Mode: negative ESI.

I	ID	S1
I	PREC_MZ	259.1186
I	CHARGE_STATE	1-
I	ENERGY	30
#1 57.0347 <19> C3H5O-
#2 59.0139 <47> C2H3O2-
#3 87.0085 <87> C3H3O3-
#4 99.0454 <28> C5H7O2-
#5 241.0765 <14>
#6 259.1189 <100> C12H19O6- (precursor)
Call: Ion formula C12H19O6-; adduct and structure open. RT 358 s.

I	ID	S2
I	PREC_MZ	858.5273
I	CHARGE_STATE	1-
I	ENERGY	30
#1 168.0438 <7> C4H11NO4P-
#2 224.0699 <6> C7H15NO5P-
#3 231.2135 <3>
#4 257.2281 <8> C19H29-
#5 273.1856 <4>
#6 275.2017 <100> C18H27O2-
#7 276.2047 <4>
#8 281.2509 <10>
#9 291.1957 <3>
#10 295.2281 <10> C18H31O3-
#11 301.2172 <52> C20H29O2-
#12 302.2227 <4>
#13 303.2347 <5>
#14 500.2775 <4>
#15 526.2941 <4> C27H45NO7P-
#16 784.4999 <23>
Call: Lipid PC 38:9 (C46H74NO8P, [M+CH3COO]-); chains and positions are not fixed. RT 358 s.

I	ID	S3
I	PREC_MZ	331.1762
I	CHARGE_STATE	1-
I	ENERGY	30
#1 59.0139 <100> C2H3O2-
#2 87.0087 <15> C3H3O3-
#3 102.0715 <7>
#4 184.1122 <7>
#5 207.0934 <8>
#6 271.1184 <15> C13H19O6- (loss of C3H8O)
Call: Ion formula C16H27O7-; adduct and structure open. RT 358 s.

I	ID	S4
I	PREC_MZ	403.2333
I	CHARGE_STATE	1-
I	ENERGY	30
#1 59.0138 <100> C2H3O2-
#2 64.9764 <19>
#3 75.0523 <18>
#4 121.8547 <18>
#5 238.0579 <22>
Call: Ion formula C20H35O8-; adduct and structure open. RT 358 s.

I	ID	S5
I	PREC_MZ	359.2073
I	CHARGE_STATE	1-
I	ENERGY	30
#1 59.0139 <100> C2H3O2-
#2 87.0089 <21> C3H3O3-
#3 99.0452 <23> C5H7O2-
Call: Ion formula C18H31O7-; adduct and structure open. RT 359 s.

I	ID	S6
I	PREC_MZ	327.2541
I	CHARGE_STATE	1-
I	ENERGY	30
#1 59.0139 <57> C2H3O2-
#2 97.0663 <25> C6H9O-
#3 130.9284 <18>
#4 247.9644 <20>
#5 327.2551 <100> C19H35O4- (precursor)
Call: Ion formula C19H35O4-; adduct and structure open. RT 359 s.

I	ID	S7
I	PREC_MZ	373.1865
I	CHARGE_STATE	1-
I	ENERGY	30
#1 57.0346 <22> C3H5O-
#2 59.0139 <100> C2H3O2-
#3 87.0087 <36> C3H3O3-
#4 100.1250 <22>
#5 313.1642 <27>
Call: Ion formula C18H29O8-; adduct and structure open. RT 359 s.

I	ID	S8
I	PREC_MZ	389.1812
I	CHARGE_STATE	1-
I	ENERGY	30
#1 59.0139 <100> C2H3O2-
#2 77.8779 <6>
#3 87.0087 <10> C3H3O3-
#4 296.7820 <7>
Call: Ion formula C18H29O9-; adduct and structure open. RT 359 s.

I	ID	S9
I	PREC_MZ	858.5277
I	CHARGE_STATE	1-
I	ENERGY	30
#1 168.0437 <11> C4H11NO4P-
#2 224.0696 <8> C7H15NO5P-
#3 231.2115 <5> C17H27-
#4 232.2155 <4>
#5 257.2274 <16> C19H29-
#6 258.2306 <8>
#7 267.2353 <4>
#8 268.0455 <3>
#9 275.2015 <100> C18H27O2-
#10 276.2048 <62>
#11 281.2491 <8> C18H33O2-
#12 293.2150 <7>
#13 295.2278 <8> C18H31O3-
#14 296.2304 <4>
#15 301.2176 <71> C20H29O2-
#16 302.2208 <41>
#17 526.2936 <4>
#18 527.3031 <6>
#19 784.4936 <5> C45H71NO8P- (loss of C3H6O2)
#20 785.5019 <29> C45H72NO8P-•
Call: Head-group and chain ions give phosphatidylcholine: PC 18:4_20:5, C46H74NO8P, [M+CH3COO]-. RT 359 s.

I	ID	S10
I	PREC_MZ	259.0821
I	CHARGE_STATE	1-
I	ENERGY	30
#1 57.0346 <19> C3H5O-
#2 59.0140 <62> C2H3O2-
#3 87.0087 <100> C3H3O3-
#4 89.9394 <20>
#5 99.0444 <28> C5H7O2-
#6 163.8034 <20>
#7 259.0835 <42> C11H15O7- (precursor)
Call: Ion formula C11H15O7-; adduct and structure open. RT 360 s.

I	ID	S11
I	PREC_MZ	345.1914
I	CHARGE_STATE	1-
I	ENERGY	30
#1 57.0346 <47> C3H5O-
#2 59.0136 <100> C2H3O2-
#3 73.0296 <21> C3H5O2-
#4 87.0089 <36> C3H3O3-
#5 99.0457 <20> C5H7O2-
#6 125.0600 <20> C7H9O2-
#7 294.7982 <21>
#8 334.3133 <20>
Call: Ion formula C17H29O7-; adduct and structure open. RT 360 s.

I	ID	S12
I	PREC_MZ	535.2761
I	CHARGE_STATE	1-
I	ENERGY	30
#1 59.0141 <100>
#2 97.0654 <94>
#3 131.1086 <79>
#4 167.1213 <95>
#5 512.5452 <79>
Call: Unassigned. RT 360 s.

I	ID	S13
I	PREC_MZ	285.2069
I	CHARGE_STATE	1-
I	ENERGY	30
#1 59.0137 <50> C2H3O2-
#2 87.0086 <33> C3H3O3-
#3 245.1839 <34>
#4 267.1957 <59> C16H27O3- (loss of H2O)
#5 285.2073 <100> C16H29O4- (precursor)
Call: Ion formula C16H29O4-; adduct and structure open. RT 361 s.

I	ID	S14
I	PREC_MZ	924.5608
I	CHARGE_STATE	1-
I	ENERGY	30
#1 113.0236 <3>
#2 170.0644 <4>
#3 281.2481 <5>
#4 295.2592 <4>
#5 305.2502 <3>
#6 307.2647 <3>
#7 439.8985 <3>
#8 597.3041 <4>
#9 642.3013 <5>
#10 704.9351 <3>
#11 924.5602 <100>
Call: No confident match or formula. RT 362 s.

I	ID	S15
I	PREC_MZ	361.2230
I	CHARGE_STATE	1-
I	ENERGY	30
#1 59.0138 <100> C2H3O2-
#2 73.0295 <25> C3H5O2-
#3 97.0376 <18>
#4 145.0509 <25> C6H9O4-
Call: Ion formula C18H33O7-; adduct and structure open. RT 362 s.

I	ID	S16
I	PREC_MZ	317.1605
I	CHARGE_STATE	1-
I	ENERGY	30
#1 57.0344 <29> C3H5O-
#2 59.0139 <100> C2H3O2-
#3 65.0469 <16>
#4 87.0091 <27> C3H3O3-
#5 99.0451 <65> C5H7O2-
#6 113.0606 <28> C6H9O2-
#7 136.8567 <16>
#8 169.9637 <15>
#9 230.8137 <16>
#10 317.1599 <30> C15H25O7- (precursor)
Call: Ion formula C15H25O7-; adduct and structure open. RT 362 s.

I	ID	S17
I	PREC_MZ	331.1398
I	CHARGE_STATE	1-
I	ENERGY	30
#1 59.0138 <100> C2H3O2-
#2 87.0085 <14> C3H3O3-
#3 99.0455 <10> C5H7O2-
#4 205.8945 <8>
#5 217.1839 <10>
#6 271.1183 <20> C13H19O6- (loss of C2H4O2)
Call: Ion formula C15H23O8-; adduct and structure open. RT 362 s.

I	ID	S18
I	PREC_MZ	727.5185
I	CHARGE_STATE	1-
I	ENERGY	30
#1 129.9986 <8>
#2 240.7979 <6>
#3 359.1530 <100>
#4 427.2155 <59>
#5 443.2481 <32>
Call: Unknown. RT 363 s.

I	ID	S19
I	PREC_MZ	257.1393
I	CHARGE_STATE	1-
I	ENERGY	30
#1 59.0138 <58> C2H3O2-
#2 73.0290 <42> C3H5O2-
#3 87.0088 <63> C3H3O3-
#4 153.0912 <56> C9H13O2-
#5 257.1388 <100> C13H21O5- (precursor)
Call: Ion formula C13H21O5-; adduct and structure open. RT 363 s.

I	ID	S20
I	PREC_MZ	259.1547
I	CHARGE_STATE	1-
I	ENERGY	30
#1 59.0138 <60> C2H3O2-
#2 87.0085 <100> C3H3O3-
#3 99.0454 <27> C5H7O2-
#4 143.0721 <14> C7H11O3-
#5 247.8297 <13>
#6 259.1533 <26> C13H23O5- (precursor)
Call: Ion formula C13H23O5-; adduct and structure open. RT 363 s.

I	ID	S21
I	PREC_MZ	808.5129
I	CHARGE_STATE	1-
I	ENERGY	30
#1 225.1859 <43> C14H25O2-
#2 249.1852 <100> C16H25O2-
#3 251.2020 <42> C16H27O2-
#4 275.2043 <22>
#5 277.2182 <62> C18H29O2-
#6 301.2190 <29>
#7 413.4358 <18> C27H57O2-
#8 419.6709 <17>
#9 734.4737 <46>
Call: PC 34:6, C42H72NO8P, [M+CH3COO]-; phosphatidylcholine by its class-specific fragments. RT 363 s.

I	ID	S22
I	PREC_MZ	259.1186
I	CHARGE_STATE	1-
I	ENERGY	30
#1 59.0139 <49> C2H3O2-
#2 73.0295 <18> C3H5O2-
#3 87.0085 <66> C3H3O3-
#4 99.0448 <20> C5H7O2-
#5 111.0818 <19> C7H11O-
#6 113.0603 <18> C6H9O2-
#7 143.0721 <19> C7H11O3-
#8 259.1193 <100> C12H19O6- (precursor)
Call: Ion formula C12H19O6-; adduct and structure open. RT 364 s.

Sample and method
Sample origin: Caenorhabditis elegans
Instrument: Thermo Orbitrap ID-X Tribrid
Run details: medium: NGM plates with OP50, 51 mM NaCl; time: day 1 adult; genotype: osm-8(dr170) ptr-23(dr180) double mutant; method: negative mode lipidomics, C18; material: whole worms (day 1 adults); chromatography: Reversed phase; Thermo Accucore Vanquish C18+ UHPLC (100 x 2.1mm, 1.5um)
Dataset: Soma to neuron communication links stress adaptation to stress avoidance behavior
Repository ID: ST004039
